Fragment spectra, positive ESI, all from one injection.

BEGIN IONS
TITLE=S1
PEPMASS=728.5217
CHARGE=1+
86.096 1
102.128 2
184.073 100 C5H15NO4P+
185.077 2
203.086 5 C16H11+
296.991 1
407.838 1
490.359 1
533.604 1
716.916 1
728.522 85 precursor
END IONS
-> phosphatidylcholine; PC 32:3; C40H74NO8P; [M+H]+. Only the total of carbons and double bonds is known. RT 388 s. Collision energy 21.

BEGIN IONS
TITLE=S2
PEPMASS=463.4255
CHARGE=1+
57.070 3
74.096 100 C4H12N+
109.849 2
128.082 3
256.264 5 C16H34NO+
280.924 3
296.263 3
338.342 88 C22H44NO+
341.666 3
420.727 3
463.425 28 precursor
END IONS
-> The ion is C29H55N2O2+. (p = 0.94). RT 389 s. Collision energy 21.
Structure candidates for C29H54N2O2 [M+H]+, most likely first: 27% N-cyclohexyl-N-(cyclohexylcarbamoyl)hexadecanamide, CCCCCCCCCCCCCCCC(=O)N(C(=O)NC1CCCCC1)C1CCCCC1 | 73% not listed

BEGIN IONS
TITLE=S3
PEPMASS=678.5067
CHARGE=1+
76.080 3
78.103 3
132.129 4
184.073 100 C5H15NO4P+
185.077 45
186.078 29
187.081 5
194.244 4
221.178 4
262.252 4 C18H32N+
263.255 4
334.679 4
352.212 3
421.391 4
END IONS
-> Level 3: PC 28:0 | C36H72NO8P | [M+H]+. RT 390 s. Collision energy 21.

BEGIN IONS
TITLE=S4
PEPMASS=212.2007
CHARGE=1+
70.065 2 C4H8N+
72.081 4 C4H10N+
86.096 2 C5H12N+
100.112 1 C6H14N+
112.112 5 C7H14N+
126.127 1 C8H16N+ (C5H10O lost)
140.143 17 C9H18N+ (C4H8O lost)
152.143 4 C10H18N+ (C3H8O lost)
154.159 4 C10H20N+ (C3H6O lost)
170.154 3 C10H20NO+ (C3H6 lost)
212.201 100 precursor
END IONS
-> The ion is C13H26NO+. (p = 0.99). RT 390 s. Collision energy 21.

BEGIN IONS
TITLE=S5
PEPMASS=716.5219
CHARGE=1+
86.096 2
116.064 1
144.013 1
162.956 4
184.073 100 C5H15NO4P+
657.387 6
716.523 74 precursor
END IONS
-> The ion is C39H75NO8P+. Likely class: Glycerophospholipids. (p = 0.96). RT 392 s. Collision energy 21.

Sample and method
Organism: Homo sapiens; human cytomegalovirus
Acquired on: Thermo Orbitrap Exploris 240
Run details: strain: primary human foreskin fibroblasts (HFF); time: 72 hours post infection; treatment: HCMV infection with phosphonoacetic acid; method: positive mode, reversed phase C18; material: cultured primary fibroblast cells; dose: 100 ug/mL
Project: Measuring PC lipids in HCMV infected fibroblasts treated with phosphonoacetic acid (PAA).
